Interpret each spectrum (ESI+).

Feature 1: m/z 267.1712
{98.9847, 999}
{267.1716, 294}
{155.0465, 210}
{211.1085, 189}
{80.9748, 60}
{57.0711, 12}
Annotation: The ion is C12H28O4P+. Class: Organic phosphoric acids and derivatives. Possibly formed in the source. Estimated probability 1.00. Observed at 72 s.
Assigned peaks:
- 267.1716: precursor
- 211.1085: C8H20O4P+ (C4H8 lost)
- 155.0465: C4H12O4P+ (C8H16 lost)
- 98.9847: H4O4P+ (C12H24 lost)

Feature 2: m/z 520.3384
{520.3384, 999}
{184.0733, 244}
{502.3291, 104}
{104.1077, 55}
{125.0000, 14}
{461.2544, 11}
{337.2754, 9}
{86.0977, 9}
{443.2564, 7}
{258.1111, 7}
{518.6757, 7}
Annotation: Level 3: LPC 18:2 | C26H50NO7P | [M+H]+. Observed at 88 s.
Assigned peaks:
- 520.3384: precursor
- 502.3291: C26H49NO6P+ (H2O lost)
- 184.0733: C5H15NO4P+
- 125.0000: C2H6O4P+
- 104.1077: C5H14NO+

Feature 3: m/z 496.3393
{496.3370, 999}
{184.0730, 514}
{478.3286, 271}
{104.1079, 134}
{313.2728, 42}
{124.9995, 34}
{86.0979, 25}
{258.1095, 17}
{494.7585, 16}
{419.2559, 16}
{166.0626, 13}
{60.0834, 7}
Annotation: lysophosphatidylcholine; LPC 16:0; C24H50NO7P; [M+H]+. Observed at 103 s.
Assigned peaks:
- 496.3370: precursor
- 478.3286: C24H49NO6P+ (H2O lost)
- 313.2728: C19H37O3+ (C5H14NO4P lost)
- 184.0730: C5H15NO4P+
- 124.9995: C2H6O4P+
- 104.1079: C5H14NO+

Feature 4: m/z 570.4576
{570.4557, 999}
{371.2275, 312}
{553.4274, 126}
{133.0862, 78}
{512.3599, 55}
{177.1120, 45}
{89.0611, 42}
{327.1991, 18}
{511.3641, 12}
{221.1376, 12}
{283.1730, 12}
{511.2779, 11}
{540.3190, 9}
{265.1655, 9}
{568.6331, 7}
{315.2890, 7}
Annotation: Ion C29H64NO9+, likely [M+NH4]+ of C29H60O9; structure open. Class: Organooxygen compounds. Estimated probability 0.96. Observed at 122 s.
Assigned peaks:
- 570.4557: precursor
- 553.4274: C29H61O9+ (NH3 lost)
- 371.2275: C16H35O9+ (C13H29N lost)
- 177.1120: C8H17O4+
- 133.0862: C6H13O3+
Candidates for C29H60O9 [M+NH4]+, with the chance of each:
- CCCCCCCCCCCC(C)OCCOCCOCCOCCOCCOCCOCCOCCO (23%)
- CCCCCCCCCCCCCOCCOCCOCCOCCOCCOCCOCCOCCO (6%)
- CCCCCCC(CCCCCC)OCCOCCOCCOCCOCCOCCOCCOCCO (in silico) (3%)
- not listed (68%)

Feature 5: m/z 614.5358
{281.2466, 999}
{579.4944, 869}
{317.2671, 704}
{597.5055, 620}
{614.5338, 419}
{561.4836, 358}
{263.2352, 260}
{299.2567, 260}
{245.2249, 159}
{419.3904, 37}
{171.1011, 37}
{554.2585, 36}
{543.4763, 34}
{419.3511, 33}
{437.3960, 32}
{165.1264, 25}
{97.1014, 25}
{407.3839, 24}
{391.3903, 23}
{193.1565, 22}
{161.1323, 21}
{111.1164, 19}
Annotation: Ion C36H72NO6+, likely [M+NH4]+ of C36H68O6; structure open. Estimated probability 0.90. Observed at 180 s.
Assigned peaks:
- 614.5338: precursor
- 597.5055: C36H69O6+ (NH3 lost)
- 579.4944: C36H67O5+ (H2O + NH3 lost)
- 317.2671: C18H37O4+
- 299.2567: C18H35O3+
- 281.2466: C18H33O2+
- 263.2352: C18H31O+
- 245.2249: C18H29+

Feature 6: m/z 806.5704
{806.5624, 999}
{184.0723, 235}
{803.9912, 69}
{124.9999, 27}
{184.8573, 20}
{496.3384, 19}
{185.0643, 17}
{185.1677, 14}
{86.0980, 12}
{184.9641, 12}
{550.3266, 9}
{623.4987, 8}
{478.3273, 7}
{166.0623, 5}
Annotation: Lipid: PC 38:6 (C46H80NO8P, [M+H]+). Observed at 365 s.
Assigned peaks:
- 806.5624: precursor
- 496.3384: C24H51NO7P+
- 184.0723: C5H15NO4P+
- 124.9999: C2H6O4P+

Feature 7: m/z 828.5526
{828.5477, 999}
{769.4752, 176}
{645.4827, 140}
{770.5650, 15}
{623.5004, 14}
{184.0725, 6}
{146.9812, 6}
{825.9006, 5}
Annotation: Ion C46H80NNaO8P+, likely [M+Na]+ of C46H80NO8P; structure open. Class: Glycerophospholipids. Estimated probability 0.92. Observed at 368 s.
Assigned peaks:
- 828.5477: precursor
- 769.4752: C43H71NaO8P+ (C3H9N lost)

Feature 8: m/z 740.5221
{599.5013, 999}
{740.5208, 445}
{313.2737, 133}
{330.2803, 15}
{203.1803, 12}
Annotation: The ion is C41H75NO8P+. Class: Glycerophospholipids. Estimated probability 1.00. Observed at 380 s.
Assigned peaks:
- 740.5208: precursor
- 599.5013: C39H67O4+ (C2H8NO4P lost)
- 313.2737: C19H37O3+

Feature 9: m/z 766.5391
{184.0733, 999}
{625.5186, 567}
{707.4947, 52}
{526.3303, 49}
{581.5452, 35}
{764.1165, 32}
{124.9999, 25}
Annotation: The ion is C43H77NO8P+. Class: Glycerophospholipids. Estimated probability 1.00. Observed at 397 s.
Assigned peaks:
- 625.5186: C41H69O4+ (C2H8NO4P lost)
- 526.3303: C28H49NO6P+
- 184.0733: C5H15NO4P+

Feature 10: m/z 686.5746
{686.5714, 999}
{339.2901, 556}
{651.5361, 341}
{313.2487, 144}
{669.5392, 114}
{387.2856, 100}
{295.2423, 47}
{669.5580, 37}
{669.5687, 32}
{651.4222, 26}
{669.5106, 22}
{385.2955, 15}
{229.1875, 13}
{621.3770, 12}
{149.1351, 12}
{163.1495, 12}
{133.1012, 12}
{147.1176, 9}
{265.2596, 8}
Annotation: Head-group and chain ions give diacylglycerol: DG 18:1_22:5, C43H72O5, [M+NH4]+. Observed at 469 s.
Assigned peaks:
- 686.5714: precursor
- 651.5361: C43H71O4+ (H2O + NH3 lost)
- 339.2901: C21H39O3+
- 295.2423: C22H31+

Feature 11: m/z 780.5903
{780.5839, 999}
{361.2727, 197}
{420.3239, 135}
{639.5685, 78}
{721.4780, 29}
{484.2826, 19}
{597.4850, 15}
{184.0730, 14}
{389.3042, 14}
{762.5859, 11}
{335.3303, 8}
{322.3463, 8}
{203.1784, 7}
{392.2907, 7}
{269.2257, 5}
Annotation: Level 4: C45H83NO7P+. Observed at 469 s.
Assigned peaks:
- 780.5839: precursor
- 639.5685: C43H75O3+ (C2H8NO4P lost)
- 484.2826: C25H43NO6P+
- 389.3042: C25H41O3+
- 361.2727: C23H37O3+
- 335.3303: C23H43O+
- 184.0730: C5H15NO4P+

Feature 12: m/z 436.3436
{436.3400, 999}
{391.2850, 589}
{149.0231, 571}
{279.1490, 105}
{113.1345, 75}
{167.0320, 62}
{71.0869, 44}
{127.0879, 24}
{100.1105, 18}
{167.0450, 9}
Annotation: Ion C26H46NO4+, likely [M+NH4]+ of C26H42O4; structure open. Class: Benzene and substituted derivatives. Estimated probability 0.93. Observed at 494 s.
Assigned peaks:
- 436.3400: precursor
- 391.2850: C24H39O4+ (C2H7N lost)
- 149.0231: C8H5O3+

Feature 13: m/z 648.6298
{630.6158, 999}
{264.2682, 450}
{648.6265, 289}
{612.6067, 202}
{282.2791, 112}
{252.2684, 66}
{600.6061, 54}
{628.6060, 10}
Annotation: Cer 18:1;O2/24:1, C42H81NO3, [M+H]+; ceramide by its class-specific fragments. Observed at 503 s.
Assigned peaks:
- 648.6265: precursor
- 630.6158: C42H80NO2+ (H2O lost)
- 612.6067: C42H78NO+ (2 H2O lost)
- 600.6061: C41H78NO+ (CH4O2 lost)
- 282.2791: C18H36NO+
- 264.2682: C18H34N+
- 252.2684: C17H34N+

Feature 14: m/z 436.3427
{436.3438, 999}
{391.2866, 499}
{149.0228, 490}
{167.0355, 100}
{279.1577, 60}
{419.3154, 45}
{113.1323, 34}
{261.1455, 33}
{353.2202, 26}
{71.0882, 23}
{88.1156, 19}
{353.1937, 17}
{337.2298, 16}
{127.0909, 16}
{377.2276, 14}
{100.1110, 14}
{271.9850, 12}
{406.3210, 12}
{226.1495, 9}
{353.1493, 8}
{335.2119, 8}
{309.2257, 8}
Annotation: Ion C26H46NO4+, likely [M+NH4]+ of C26H42O4; structure open. Class: Benzene and substituted derivatives. Estimated probability 0.94. Observed at 522 s.
Assigned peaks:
- 436.3438: precursor
- 419.3154: C26H43O4+ (NH3 lost)
- 391.2866: C24H39O4+ (C2H7N lost)
- 279.1577: C16H23O4+ (C10H23N lost)
- 149.0228: C8H5O3+
- 113.1323: C8H17+

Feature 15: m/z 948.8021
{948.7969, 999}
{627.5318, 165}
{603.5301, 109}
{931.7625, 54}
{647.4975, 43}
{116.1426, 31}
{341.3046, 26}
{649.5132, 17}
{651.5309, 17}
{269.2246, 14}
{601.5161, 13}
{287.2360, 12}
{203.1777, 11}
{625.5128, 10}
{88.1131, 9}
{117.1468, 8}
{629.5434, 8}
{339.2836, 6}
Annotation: The ion is C61H106NO6+. Class: Glycerolipids. Estimated probability 1.00. Observed at 618 s.
Assigned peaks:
- 948.7969: precursor
- 651.5309: C43H71O4+
- 627.5318: C41H71O4+
- 601.5161: C39H69O4+
- 341.3046: C21H41O3+
- 287.2360: C20H31O+
- 269.2246: C20H29+

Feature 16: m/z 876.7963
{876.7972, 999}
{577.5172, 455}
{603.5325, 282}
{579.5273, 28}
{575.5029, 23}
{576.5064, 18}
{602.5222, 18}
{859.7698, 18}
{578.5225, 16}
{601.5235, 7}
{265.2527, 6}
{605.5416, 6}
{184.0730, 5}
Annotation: Level 3: TG 52:2 | C55H102O6 | [M+NH4]+. Observed at 723 s.
Assigned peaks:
- 876.7972: precursor
- 859.7698: C55H103O6+ (NH3 lost)
- 603.5325: C39H71O4+
- 577.5172: C37H69O4+
- 575.5029: C37H67O4+

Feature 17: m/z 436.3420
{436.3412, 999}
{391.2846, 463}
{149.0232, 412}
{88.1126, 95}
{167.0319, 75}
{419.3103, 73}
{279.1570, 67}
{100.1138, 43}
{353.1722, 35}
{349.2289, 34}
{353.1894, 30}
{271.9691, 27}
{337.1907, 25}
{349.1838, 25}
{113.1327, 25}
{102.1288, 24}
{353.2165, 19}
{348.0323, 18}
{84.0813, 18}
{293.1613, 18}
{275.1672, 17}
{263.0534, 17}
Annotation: The ion is C26H46NO4+. Class: Benzene and substituted derivatives. Estimated probability 0.90. Observed at 952 s.
Assigned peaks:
- 436.3412: precursor
- 391.2846: C24H39O4+ (C2H7N lost)
- 149.0232: C8H5O3+
- 113.1327: C8H17+
- 102.1288: C6H16N+
- 88.1126: C5H14N+
Candidates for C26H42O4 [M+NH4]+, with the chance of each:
- Dinonyl phthalate, CCCCCCCCCOC(=O)c1ccccc1C(=O)OCCCCCCCCC (15%)
- Octyl decyl phthalate, CCCCCCCCCCOC(=O)c1ccccc1C(=O)OCCCCCCCC (7%)
- 2-octadecoxycarbonylbenzoic acid, CCCCCCCCCCCCCCCCCCOC(=O)c1ccccc1C(=O)O (4%)
- not listed (74%)

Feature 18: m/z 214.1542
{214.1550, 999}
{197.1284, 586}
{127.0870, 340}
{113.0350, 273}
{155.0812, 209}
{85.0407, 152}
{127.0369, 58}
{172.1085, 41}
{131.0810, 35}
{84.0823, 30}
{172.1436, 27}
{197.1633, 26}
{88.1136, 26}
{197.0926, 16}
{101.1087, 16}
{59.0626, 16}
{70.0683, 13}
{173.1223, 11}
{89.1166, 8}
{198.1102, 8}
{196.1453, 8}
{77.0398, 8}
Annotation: Tentative composition C10H20N3O2+. Estimated probability 0.74. Observed at 1070 s.
Assigned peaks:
- 214.1550: precursor
- 197.1284: C10H17N2O2+ (NH3 lost)
- 172.1436: C8H18N3O+ (C2H2O lost)
- 172.1085: C7H14N3O2+ (C3H6 lost)
- 155.0812: C7H11N2O2+ (C3H9N lost)
- 131.0810: C5H11N2O2+ (C5H9N lost)
- 127.0870: C6H11N2O+ (C4H9NO lost)
- 113.0350: C4H5N2O2+ (C6H15N lost)
- 85.0407: C3H5N2O+ (C7H15NO lost)

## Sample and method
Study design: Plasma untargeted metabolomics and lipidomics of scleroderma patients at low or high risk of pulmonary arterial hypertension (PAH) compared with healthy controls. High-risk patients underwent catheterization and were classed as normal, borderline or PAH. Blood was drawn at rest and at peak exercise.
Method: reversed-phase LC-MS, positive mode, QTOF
Run type: pooled QC
Data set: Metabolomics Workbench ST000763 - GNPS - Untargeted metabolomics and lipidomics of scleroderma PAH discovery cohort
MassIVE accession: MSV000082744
